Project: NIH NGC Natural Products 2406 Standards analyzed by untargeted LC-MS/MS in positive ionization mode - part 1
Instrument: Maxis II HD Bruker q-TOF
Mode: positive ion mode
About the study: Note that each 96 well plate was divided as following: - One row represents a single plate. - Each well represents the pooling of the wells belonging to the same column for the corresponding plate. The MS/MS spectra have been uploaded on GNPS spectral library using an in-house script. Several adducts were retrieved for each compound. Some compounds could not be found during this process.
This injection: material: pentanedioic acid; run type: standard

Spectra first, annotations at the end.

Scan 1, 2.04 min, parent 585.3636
strong (>30%): 168.1024 [C9H14NO2+] 585.3631 [C27H49N6O8+ precursor]
medium (5-30%): 84.0795 [C5H10N+] 100.0396 [C4H6NO2+] 102.0914 [C5H12NO+] 201.1243 [C9H17N2O3+] 267.1332 385.2457 [C18H33N4O5+] 386.2477
weak (<5%): 86.0942 112.0388 [C5H6NO2+] 165.1034 [C9H13N2O+] 183.1106 [C4H15N4O4+] 185.1284 [C9H17N2O2+]
Scan 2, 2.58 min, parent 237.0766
strong (>30%): 176.0481 193.0500 [C10H9O4+ (loss of C2H4O)] 207.0308 [C10H7O5+ (loss of C2H6)] 222.0534 237.0770 [C12H13O5+ precursor]
medium (5-30%): 123.0439 [C7H7O2+ (loss of C5H6O3)] 137.0581 [C8H9O2+ (loss of C4H4O3)] 147.0448 [C9H7O2+ (loss of C3H6O3)] 148.0520 151.0396 [C8H7O3+ (loss of C4H6O2)] 165.0564 [C9H9O3+ (loss of C3H4O2)] 178.0640 179.0356 [C9H7O4+ (loss of C3H6O)] 191.0348 [C10H7O4+ (loss of C2H6O)]
Scan 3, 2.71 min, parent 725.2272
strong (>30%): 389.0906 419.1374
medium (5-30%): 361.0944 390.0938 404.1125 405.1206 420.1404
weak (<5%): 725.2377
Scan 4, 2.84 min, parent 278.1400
strong (>30%): 131.0474 [C9H7O+ (loss of C6H13NO3)] 189.0563 [C11H9O3+ (loss of C4H11NO)] 243.1050
medium (5-30%): 103.0558 [C8H7+ (loss of C7H13NO4)] 105.0448 132.0506 147.0467 155.0572 159.0467 161.0610 [C10H9O2+ (loss of C5H11NO2)] 171.0465 173.0594 [C11H9O2+ (loss of C4H11NO2)] 175.0402 [C10H7O3+ (loss of C5H13NO)] 185.0618 [C12H9O2+ (loss of C3H11NO2)]
Scan 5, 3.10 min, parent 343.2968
strong (>30%): 240.2336 [C15H30NO+ (loss of C4H9NO2)]
medium (5-30%): 85.1019 [C6H13+] 240.2067 241.2399
weak (<5%): 95.0855 183.1746
Scan 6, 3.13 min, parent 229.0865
strong (>30%): 103.0546 [C8H7+ (loss of C6H6O3)] 131.0492 [C9H7O+ (loss of C5H6O2)] 141.0690 [C11H9+ (loss of C3H4O3)] 152.0619 155.0567 201.0902 [C13H13O2+ (loss of CO)] 229.0870 [C14H13O3+ precursor]
medium (5-30%): 115.0523 126.0477 168.0527 169.0642 [C12H9O+ (loss of C2H4O2)] 179.0474 [C13H7O+ (loss of CH6O2)] 183.0827 197.0622
Scan 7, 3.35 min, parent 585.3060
strong (>30%): 217.0861 [C13H13O3+] 243.1008 [C15H15O3+] 303.1264 525.2851 [C31H41O7+ (loss of C2H4O2)]
medium (5-30%): 201.0899 [C13H13O2+] 215.1073 [C14H15O2+] 216.1144 259.0951 [C15H15O4+] 421.2340 [C27H33O4+ (loss of C6H12O5)] 447.2558 465.2671 [C29H37O5+ (loss of C4H8O4)] 507.2787 [C31H39O6+ (loss of C2H6O3)] 526.2922 567.2984 [C33H43O8+ (loss of H2O)]

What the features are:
1 (585.3636): C27H49N6O8+; most likely C27H48N6O8 as [M+H]+. No structure assigned. Likely class: Macrolactams.
Possible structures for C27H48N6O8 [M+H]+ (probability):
dehydroxynocardamine, O=C1CCC(O)=NCCCCCN=C(O)CCC(O)=NCCCCCN(O)C(=O)CCC(O)=NCCCCCN1O, p=0.30
O=C1CCC(=O)NCCCCCN(O)C(=O)CCC(=O)NCCCCCNC(=O)CCC(=O)N(O)CCCCCN1 (in silico), p=0.09
none of these, p=0.61
2 (237.0766): C12H13O5+; most likely C12H12O5 as [M+H]+. No structure assigned.
3 (725.2272): C33H41O18+; most likely C33H40O18 as [M+H]+. No structure assigned. Likely class: Flavonoids.
Possible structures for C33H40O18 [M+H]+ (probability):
Natsudaidain 3-(4-O-3-hydroxy-3-methylglutaroylglucoside), COc1ccc(-c2oc3c(OC)c(OC)c(OC)c(OC)c3c(=O)c2OC2OC(CO)C(OC(=O)CC(C)(O)CC(=O)O)C(O)C2O)cc1OC, p=0.43
COc1ccc(-c2oc3c(OC)c(OC)c(OC)c(OC)c3c(=O)c2OC2OC(COC(=O)CC(C)(O)CC(=O)O)C(O)C(O)C2O)cc1OC, p=0.36
none of these, p=0.21
4 (278.1400): C15H20NO4+; most likely C15H16O4 as [M+NH4]+. No structure assigned. Likely class: Coumarins and derivatives.
Possible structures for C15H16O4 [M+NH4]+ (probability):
Isomeranzin, COc1ccc2ccc(=O)oc2c1CC(=O)C(C)C, p=0.26
Meranzin, COc1ccc2ccc(=O)oc2c1CC1OC1(C)C, p=0.07
none of these, p=0.67
5 (343.2968): Ion formula C19H39N2O3+; adduct and structure open.
6 (229.0865): C14H13O3+; most likely C14H12O3 as [M+H]+. No structure assigned.
7 (585.3060): Ion formula C33H45O9+; adduct and structure open.
